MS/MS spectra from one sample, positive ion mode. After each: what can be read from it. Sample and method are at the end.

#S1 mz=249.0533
56.9655, int 4
110.0601, int 7 [C6H8NO+]
152.0704, int 100 [C8H10NO2+ from *Oc1ccc(NC(C)=O)cc1]
153.0737, int 9
168.0654, int 7 [C8H10NO3+]
178.0535, int 9 [C6H12NO3S+]
222.0433, int 29 [C7H12NO5S+]
232.0270, int 61 [C8H10NO5S+]
233.0307, int 7
240.0541, int 8
Annotation: Best structure, with high confidence: Paracetamol sulfate, CC(=O)Nc1ccc(OS(=O)(=O)O)cc1 (C8H9NO5S, [M+NH4]+). Class: Organic sulfuric acids and derivatives. Observed at 31 s.
Structure candidates for C8H9NO5S [M+NH4]+, most likely first: Paracetamol sulfate, CC(=O)Nc1ccc(OS(=O)(=O)O)cc1 (92%) | other (8%)

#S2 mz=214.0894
136.0756, int 32 [C8H10NO+]
137.0789, int 3
151.0990, int 100 [C9H13NO+•]
152.1023, int 11
185.1032, int 3
214.0895, int 2 [C10H16NO2S+ precursor]
Annotation: Likely formula C10H15NO2S ([M+H]+, ion C10H16NO2S+). Class: Pyridines and derivatives. Observed at 38 s.
Structure candidates for C10H15NO2S [M+H]+, most likely first: 4-methoxy-3,5-dimethyl-2-(methylsulfinylmethyl)pyridine, COc1c(C)cnc(CS(C)=O)c1C (15%) | other (85%)

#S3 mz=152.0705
100.0246, int 13
101.0255, int 4
102.0223, int 9
105.0035, int 5
110.0602, int 78 [C6H8NO+]
111.0636, int 6
128.0192, int 27
129.0194, int 8
130.0167, int 15
152.0704, int 100 [C8H10NO2+ precursor]
Annotation: Best structure, with high confidence: Acetaminophen, CC(=O)Nc1ccc(O)cc1 (C8H9NO2, [M+H]+). Class: Phenols. Observed at 55 s.
Structure candidates for C8H9NO2 [M+H]+, most likely first: Acetaminophen, CC(=O)Nc1ccc(O)cc1 (93%) | other (7%)

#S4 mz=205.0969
118.0652, int 8 [C8H8N+]
132.0806, int 4 [C9H10N+]
144.0806, int 13 [C10H10N+]
146.0598, int 80 [C9H8NO+]
147.0630, int 9
159.0914, int 9 [C10H11N2+]
170.0598, int 4 [C11H8NO+]
188.0703, int 100 [C11H10NO2+]
189.0737, int 14
Annotation: Level 2: Tryptophan | C11H12N2O2 | [M+H]+ | NC(Cc1c[nH]c2ccccc12)C(=O)O Ambiguous: O=C(O)CNCc1c[nH]c2ccccc12 fits too. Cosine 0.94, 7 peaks. Observed at 59 s.

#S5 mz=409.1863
110.0454, int 3
138.9570, int 3
146.0599, int 16 [C9H8NO+]
159.0917, int 6 [C10H11N2+]
182.0565, int 3
188.0704, int 100 [C11H10NO2+]
189.0739, int 16
205.0971, int 25 [C11H13N2O2+]
257.2426, int 3
379.6833, int 3
Annotation: Composition C22H25N4O4+; not identified further. Observed at 61 s.
Structure candidates for C11H12N2O2 [2M+H]+, most likely first: Tryptophan, NC(Cc1c[nH]c2ccccc12)C(=O)O (30%) | other (70%)

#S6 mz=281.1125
88.0397, int 33 [C3H6NO2+]
120.0808, int 100 [C8H10N+ phenylalanine immonium]
121.0840, int 10
166.0861, int 68 [C9H12NO2+ from *NC(Cc1ccccc1)C(=O)O]
167.0894, int 11
175.0863, int 33 [C10H11N2O+]
200.0706, int 32 [C12H10NO2+]
221.0918, int 12 [C11H13N2O3+ from *C(N)C(=O)NC(Cc1ccccc1)C(=O)O]
235.1074, int 31 [C12H15N2O3+]
246.0758, int 10 [C13H12NO4+]
Annotation: Putatively Asp-Phe (C13H16N2O5, [M+H]+): NC(CC(=O)O)C(=O)NC(Cc1ccccc1)C(=O)O. Compound class: Organic acids and derivatives > Carboxylic acids and derivatives. Observed at 64 s.

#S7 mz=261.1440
80.9483, int 10
84.0449, int 32 [C4H6NO+]
86.0968, int 100 [C5H12N+]
87.1001, int 7
130.0498, int 14 [C5H8NO3+]
132.1018, int 79 [C6H14NO2+]
164.9202, int 6
198.1124, int 12 [C10H16NO3+]
244.1175, int 16 [C11H18NO5+]
261.1443, int 13 [C11H21N2O5+ precursor]
Annotation: C11H20N2O5, seen as [M+H]+. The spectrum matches gamma-Glutamylleucine, CC(C)CC(N=C(O)CCC(N)C(=O)O)C(=O)O (MSI level 2). Isomers are not excluded. Belongs to Carboxylic acids and derivatives. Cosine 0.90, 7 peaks. Observed at 66 s.

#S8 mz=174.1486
72.0814, int 74 [C4H10N+]
84.0813, int 17 [C5H10N+]
100.1124, int 34 [C6H14N+]
106.9922, int 50
125.0025, int 69
128.1435, int 25 [C8H18N+]
129.0910, int 100 [C7H13O2+]
151.9372, int 21
158.0028, int 29
174.1487, int 26 [C9H20NO2+ precursor]
Annotation: Likely formula C9H19NO2 ([M+H]+, ion C9H20NO2+). Observed at 67 s.

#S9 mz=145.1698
84.9601, int 21
100.0760, int 9
100.1123, int 100 [C6H14N+]
101.1158, int 11
103.9558, int 6
118.9676, int 7
121.9663, int 22
122.0192, int 20
123.9645, int 8
128.0192, int 8
Annotation: Likely formula C8H20N2 ([M+H]+, ion C8H21N2+). Class: Organonitrogen compounds. Observed at 76 s.

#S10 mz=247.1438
60.0815, int 48 [C3H10N+ protonated trimethylamine]
75.8878, int 2
124.0868, int 15
144.0807, int 6 [C10H10N+]
146.0598, int 41 [C9H8NO+]
147.0632, int 4
188.0704, int 100 [C11H10NO2+]
189.0737, int 14
224.9270, int 7
247.1436, int 5 [C14H19N2O2+ precursor]
Annotation: Level 2: Hypaphorine | C14H18N2O2 | [M+H]+ | C[N+](C)(C)C(Cc1c[nH]c2ccccc12)C(=O)[O-]. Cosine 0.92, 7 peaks. Observed at 94 s.

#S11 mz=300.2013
89.0601, int 100 [C4H9O2+ from *CCOCCO]
96.9225, int 8
106.1069, int 7
118.0668, int 8
133.0858, int 71 [C6H13O3+ from *CCOCCOCCO]
134.0890, int 9
152.8097, int 7
164.9203, int 35
177.1116, int 15
283.1750, int 34 [C12H27O7+]
Annotation: Best structure, with high confidence: Hexaethylene glycol, OCCOCCOCCOCCOCCOCCO (C12H26O7, [M+NH4]+). Class: Organooxygen compounds. Observed at 104 s.
Structure candidates for C12H26O7 [M+NH4]+, most likely first: Hexaethylene glycol, OCCOCCOCCOCCOCCOCCO (96%) | other (4%)

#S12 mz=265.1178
83.0608, int 4 [C4H7N2+]
84.0449, int 19 [C4H6NO+]
91.0546, int 16 [C7H7+ benzyl/tropylium]
101.0712, int 5 [C4H9N2O+]
128.9533, int 6
129.0660, int 10 [C5H9N2O2+]
130.0498, int 100 [C5H8NO3+ from *C(CCC(N)=O)C(=O)O]
131.0530, int 5
136.0756, int 16 [C8H10NO+ from *NC(=O)Cc1ccccc1]
147.0762, int 8 [C5H11N2O3+ from *NC(CCC(N)=O)C(=O)O]
Annotation: Level 2: Phenylacetylglutamine | C13H16N2O4 | [M+H]+ | NC(=O)CCC(NC(=O)Cc1ccccc1)C(=O)O. Belongs to Organic acids and derivatives / Carboxylic acids and derivatives. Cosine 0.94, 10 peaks. Observed at 113 s.

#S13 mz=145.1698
62.9297, int 6
84.9602, int 15
100.0760, int 7
100.1124, int 100 [C6H14N+]
101.1156, int 8
115.0392, int 12
121.9662, int 22
122.0193, int 16
123.9644, int 7
128.0191, int 12
Annotation: Likely formula C8H20N2 ([M+H]+, ion C8H21N2+). Class: Organonitrogen compounds. Observed at 119 s.

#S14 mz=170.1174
58.0658, int 14 [C3H8N+]
72.0450, int 57 [C3H6NO+]
72.0814, int 10 [C4H10N+]
89.0713, int 20
99.0807, int 100 [C6H11O+]
100.1124, int 90 [C6H14N+]
113.1074, int 12
130.9664, int 26
142.1463, int 48
148.9768, int 27
Annotation: Likely formula C9H15NO2 ([M+H]+, ion C9H16NO2+). Observed at 121 s.
Structure candidates for C9H15NO2 [M+H]+, most likely first: Diacetone acrylamide, C=CC(=O)NC(C)(C)CC(C)=O (24%) | N-prop-2-enoylhexanamide, C=CC(=O)NC(=O)CCCCC (5%) | other (71%)

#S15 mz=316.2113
62.0607, int 3
81.0704, int 4 [C6H9+]
84.0813, int 3
95.0861, int 2
102.0916, int 100 [C5H12NO+]
103.0949, int 5
115.0392, int 5 [C5H7O3+]
123.1168, int 22 [C9H15+]
128.1072, int 3
316.2113, int 43 [C16H30NO5+ precursor]
Annotation: Likely formula C16H29NO5 ([M+H]+, ion C16H30NO5+). Class: Fatty Acyls. Observed at 124 s.
Structure candidates for C16H29NO5 [M+H]+, most likely first: COC(=O)CCC(=O)OCCN1C(C)(C)CC(O)CC1(C)C (11%) | CC1(C)CC(OC(=O)CCCC(=O)O)CC(C)(C)N1CCO (in silico) (3%) | COC(=O)CCC(=O)OC1CC(C)(C)N(CCO)C(C)(C)C1 (in silico) (3%) | other (83%)

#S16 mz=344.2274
80.9484, int 7
82.9453, int 8
89.0601, int 100 [C4H9O2+ from *CCOCCO]
90.0634, int 5
90.9770, int 3
133.0859, int 72 [C6H13O3+ from *CCOCCOCCO]
134.0893, int 4
177.1120, int 12 [C8H17O4+ from *CCOCCOCCOCCO]
244.2776, int 3
327.2008, int 21 [C14H31O8+]
Annotation: Best structure, with high confidence: heptaethylene glycol, OCCOCCOCCOCCOCCOCCOCCO (C14H30O8, [M+NH4]+). Class: Organooxygen compounds. Observed at 130 s.
Structure candidates for C14H30O8 [M+NH4]+, most likely first: heptaethylene glycol, OCCOCCOCCOCCOCCOCCOCCO (95%) | other (5%)

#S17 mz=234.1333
89.0602, int 5 [C4H9O2+]
111.0442, int 24 [C6H7O2+]
129.0544, int 7 [C6H9O3+]
155.0700, int 33 [C8H11O3+]
156.0734, int 4
173.0806, int 50 [C8H13O4+]
174.0840, int 5
199.0965, int 9 [C10H15O4+]
217.1068, int 100 [C10H17O5+]
218.1100, int 13
Annotation: Composition C10H20NO5+; not identified further. Observed at 160 s.

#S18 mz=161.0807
57.0706, int 2
59.0499, int 15 [C3H7O+]
84.9602, int 5
101.0600, int 100 [C5H9O2+]
102.0633, int 6
129.0546, int 49 [C6H9O3+]
130.0578, int 4
132.9694, int 2
138.0339, int 5
139.9821, int 2
Annotation: Likely formula C7H12O4 ([M+H]+, ion C7H13O4+). Observed at 163 s.
Structure candidates for C7H12O4 [M+H]+, most likely first: Dimethyl glutarate, COC(=O)CCCC(=O)OC (37%) | Methyl hexanedioate, COC(=O)CCCCC(=O)O (4%) | dimethyl 2-methylbutanedioate, COC(=O)CC(C)C(=O)OC (3%) | other (56%)

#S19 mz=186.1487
81.0704, int 30 [C6H9+]
83.0860, int 17 [C6H11+]
84.9601, int 16
93.0703, int 14 [C7H9+]
98.0967, int 10
119.9753, int 12
123.1168, int 100 [C9H15+]
133.1011, int 45 [C10H13+]
151.1116, int 13 [C10H15O+]
169.1220, int 13 [C10H17O2+]
Annotation: Likely formula C10H16O2 ([M+NH4]+, ion C10H20NO2+). Observed at 170 s.
Structure candidates for C10H16O2 [M+NH4]+, most likely first: 3,6-dimethyl-octahydro-1-benzofuran-2-one, CC1CCC2C(C1)OC(=O)C2C (11%) | CC1COC(=O)C2C(C)CCC12 (7%) | Iridodial, CC(C=O)C1CCC(C)C1C=O (6%) | other (76%)

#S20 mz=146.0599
64.9279, int 4
91.0546, int 5 [C7H7+]
100.0762, int 4
100.1123, int 52
101.1157, int 5
105.9540, int 6
118.0652, int 100 [C8H8N+]
119.0685, int 11
123.9644, int 19
146.0598, int 49 [C9H8NO+ precursor]
Annotation: Composition C9H8NO+; not identified further. Observed at 173 s.

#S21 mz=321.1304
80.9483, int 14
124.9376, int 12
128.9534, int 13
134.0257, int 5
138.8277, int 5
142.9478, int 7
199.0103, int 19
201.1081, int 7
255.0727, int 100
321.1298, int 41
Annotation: Not annotated. Observed at 174 s.

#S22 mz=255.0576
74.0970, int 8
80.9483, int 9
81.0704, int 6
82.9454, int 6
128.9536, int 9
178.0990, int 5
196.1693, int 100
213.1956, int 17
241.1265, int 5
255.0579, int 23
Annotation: Unassigned. Observed at 182 s.

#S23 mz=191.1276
73.0654, int 94 [C4H9O+]
100.0248, int 8
101.0600, int 100 [C5H9O2+]
102.0632, int 6
105.9633, int 4
110.0088, int 10
128.0192, int 69
129.0200, int 4
133.0648, int 5
146.0296, int 7
Annotation: Likely formula C9H18O4 ([M+H]+, ion C9H19O4+). Observed at 182 s.
Structure candidates for C9H18O4 [M+H]+, most likely first: 1-(1-methoxypropan-2-yloxy)propan-2-yl acetate, COCC(C)OCC(C)OC(C)=O (35%) | other (65%)

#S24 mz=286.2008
60.0815, int 12 [C3H10N+]
80.9485, int 5
81.0704, int 3
82.9456, int 7
85.0288, int 100 [C4H5O2+]
86.0323, int 3
97.1016, int 3
144.1019, int 3
227.1276, int 13 [C12H19O4+]
286.2006, int 55 [C15H28NO4+ precursor]
Annotation: CAR 8:1, C15H27NO4, [M+H]+; acylcarnitine by its class-specific fragments. Double-bond position and branching are not determined. Observed at 188 s.

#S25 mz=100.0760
55.0550, int 94 [C4H7+]
56.0583, int 5
57.0706, int 84 [C4H9+]
58.0740, int 5
59.0611, int 18
60.0451, int 14 [C2H6NO+]
72.0813, int 9 [C4H10N+]
83.0496, int 80 [C5H7O+]
84.0530, int 5
100.0760, int 100 [C5H10NO+ precursor]
Annotation: Composition C5H10NO+; not identified further. Observed at 189 s.

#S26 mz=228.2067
72.0813, int 100 [C4H10N+]
73.0847, int 5
90.9771, int 3
105.0337, int 22 [C7H5O+]
149.0595, int 81
150.0629, int 9
156.1381, int 43 [C9H18NO+]
157.1417, int 4
183.1489, int 50 [C10H19N2O+]
184.1521, int 7
Annotation: Composition C12H26N3O+; not identified further. Observed at 189 s.

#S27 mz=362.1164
120.0808, int 22 [C8H10N+]
149.0708, int 47 [C8H9N2O+]
150.0911, int 13 [C9H12NO+]
151.0990, int 14 [C9H13NO+•]
166.0860, int 14 [C9H12NO2+]
168.1017, int 100 [C9H14NO2+]
195.0220, int 21 [C8H7N2O2S+]
214.0529, int 14
298.1544, int 30 [C17H20N3O2+]
362.1162, int 62 [C17H20N3O4S+ precursor]
Annotation: Level 3: C17H19N3O4S | [M+H]+ | Omeprazole sulfone or isomer | COc1ccc2[nH]c(S(=O)(=O)Cc3ncc(C)c(OC)c3C)nc2c1. Observed at 196 s.

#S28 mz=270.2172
81.0704, int 3
95.0859, int 3
109.1014, int 2
210.1849, int 100 [C13H24NO+]
211.1884, int 17
227.2114, int 21 [C13H27N2O+]
228.2148, int 3
Annotation: Likely formula C14H27N3O2 ([M+H]+, ion C14H28N3O2+). Observed at 197 s.

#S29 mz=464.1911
84.0812, int 3
86.0970, int 3
112.0758, int 4 [C6H10NO+]
137.0596, int 16 [C8H9O2+]
175.0751, int 3
203.0700, int 75 [C12H11O3+]
204.0731, int 12
288.1589, int 100 [C17H22NO3+]
289.1622, int 20
464.1913, int 6 [C23H30NO9+ precursor]
Annotation: Likely formula C23H29NO9 ([M+H]+, ion C23H30NO9+). Class: Organooxygen compounds. Observed at 200 s.
Structure candidates for C23H29NO9 [M+H]+, most likely first: COc1cc(C=CC=CC(=O)N2CCCCC2)ccc1OC1OC(C(=O)O)C(O)C(O)C1O (in silico) (21%) | COc1ccc(C=CC=CC(=O)N2CCCCC2)cc1OC1OC(C(=O)O)C(O)C(O)C1O (in silico) (3%) | other (76%)

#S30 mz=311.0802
92.0498, int 23 [C6H6N+]
108.0445, int 37 [C6H6NO+]
155.0687, int 5
156.0111, int 71 [C6H6NO2S+]
156.0765, int 80 [C6H10N3O2+]
157.0146, int 5
157.0797, int 6
218.0226, int 11 [C6H8N3O4S+]
245.1028, int 19 [C12H13N4O2+]
311.0801, int 100 [C12H15N4O4S+ precursor]
Annotation: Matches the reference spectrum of Sulfadimethoxine. Formula C12H14N4O4S, ion [M+H]+, structure COc1cc(NS(=O)(=O)c2ccc(N)cc2)nc(OC)n1. Ambiguous: Sulfadoxine (COc1ncnc(NS(=O)(=O)c2ccc(N)cc2)c1OC) fits too. (Benzene and substituted derivatives). Observed at 201 s.

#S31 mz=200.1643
67.0548, int 29 [C5H7+]
71.0498, int 25 [C4H7O+]
81.0704, int 100 [C6H9+]
85.0652, int 50 [C5H9O+]
95.0859, int 79 [C7H11+]
128.1433, int 33
128.9508, int 24
131.9742, int 34
147.1166, int 58 [C11H15+]
165.1271, int 37 [C11H17O+]
Annotation: Composition C11H22NO2+; not identified further. Observed at 204 s.

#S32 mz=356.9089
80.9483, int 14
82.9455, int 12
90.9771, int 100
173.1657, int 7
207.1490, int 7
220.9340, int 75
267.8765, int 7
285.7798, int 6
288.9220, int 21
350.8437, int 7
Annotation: No confident match or formula. Observed at 206 s.

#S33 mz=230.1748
69.0705, int 7 [C5H9+]
81.0704, int 7 [C6H9+]
83.0860, int 10 [C6H11+]
107.0857, int 7 [C8H11+]
149.1324, int 26 [C11H17+]
166.1588, int 23 [C11H20N+]
167.1427, int 8 [C11H19O+]
194.1537, int 8 [C12H20NO+]
212.1642, int 100 [C12H22NO2+]
213.1678, int 15
Annotation: Likely formula C12H23NO3 ([M+H]+, ion C12H24NO3+). Class: Fatty Acyls. Observed at 211 s.
Structure candidates for C12H23NO3 [M+H]+, most likely first: 12-amino-12-oxododecanoic acid, NC(=O)CCCCCCCCCCC(=O)O (in silico) (21%) | other (79%)

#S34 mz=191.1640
57.0706, int 22 [C4H9+]
59.0498, int 100 [C3H7O+]
60.0532, int 3
100.0246, int 4
105.0700, int 3
110.0090, int 6
122.0966, int 2
128.0192, int 34
129.0201, int 3
146.0297, int 3
Annotation: Likely formula C10H22O3 ([M+H]+, ion C10H23O3+). Observed at 217 s.
Structure candidates for C10H22O3 [M+H]+, most likely first: 1-(1-butoxypropan-2-yloxy)propan-2-ol, CCCCOCC(C)OCC(C)O (27%) | 2-(2-butoxypropoxy)propan-1-ol, CCCCOC(C)COC(C)CO (5%) | 3-(3-butoxypropoxy)propan-1-ol, CCCCOCCCOCCCO (in silico) (3%) | 1-(2-butoxypropoxy)propan-2-ol, CCCCOC(C)COCC(C)O (3%) | other (62%)

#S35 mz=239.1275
90.9771, int 15
98.9847, int 11
100.1124, int 28
105.0337, int 100 [C7H5O+]
106.0372, int 10
121.1013, int 9 [C9H13+]
123.0804, int 30 [C8H11O+]
126.1280, int 10
163.0752, int 89 [C10H11O2+]
164.0786, int 9
Annotation: Likely formula C13H18O4 ([M+H]+, ion C13H19O4+). Observed at 223 s.
Structure candidates for C13H18O4 [M+H]+, most likely first: 1-(1-hydroxypropan-2-yloxy)propan-2-yl benzoate, CC(CO)OCC(C)OC(=O)c1ccccc1 (4%) | 3-(3-hydroxypropoxy)propyl benzoate, O=C(OCCCOCCCO)c1ccccc1 (4%) | 1-(2-hydroxypropoxy)propan-2-yl benzoate, CC(O)COCC(C)OC(=O)c1ccccc1 (3%) | other (89%)

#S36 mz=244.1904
81.0704, int 11 [C6H9+]
83.0860, int 9 [C6H11+]
95.0859, int 8 [C7H11+]
97.1015, int 7 [C7H13+]
107.0857, int 8 [C8H11+]
163.1479, int 16 [C12H19+]
180.1744, int 32 [C12H22N+]
208.1693, int 13 [C13H22NO+]
226.1798, int 100 [C13H24NO2+]
227.1832, int 16
Annotation: Likely formula C13H25NO3 ([M+H]+, ion C13H26NO3+). Class: Fatty Acyls. Observed at 228 s.
Structure candidates for C13H25NO3 [M+H]+, most likely first: 13-amino-13-oxotridecanoic acid, NC(=O)CCCCCCCCCCCC(=O)O (in silico) (21%) | other (79%)

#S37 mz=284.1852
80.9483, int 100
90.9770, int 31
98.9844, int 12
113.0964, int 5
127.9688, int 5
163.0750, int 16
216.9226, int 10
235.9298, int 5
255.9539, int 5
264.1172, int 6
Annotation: No annotation. Observed at 228 s.

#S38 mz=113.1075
58.0658, int 19 [C3H8N+]
68.0502, int 12 [C4H6N+]
70.0657, int 70 [C4H8N+]
71.0297, int 24
72.0814, int 31 [C4H10N+]
72.9377, int 19
79.0547, int 9
85.0766, int 13 [C4H9N2+]
96.0811, int 100 [C6H10N+]
113.1075, int 48 [C6H13N2+ precursor]
Annotation: Composition C6H13N2+; not identified further. Observed at 228 s.

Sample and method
Source: Homo sapiens
Acquired on: Q Exactive
Sample metadata: material: blood plasma
Data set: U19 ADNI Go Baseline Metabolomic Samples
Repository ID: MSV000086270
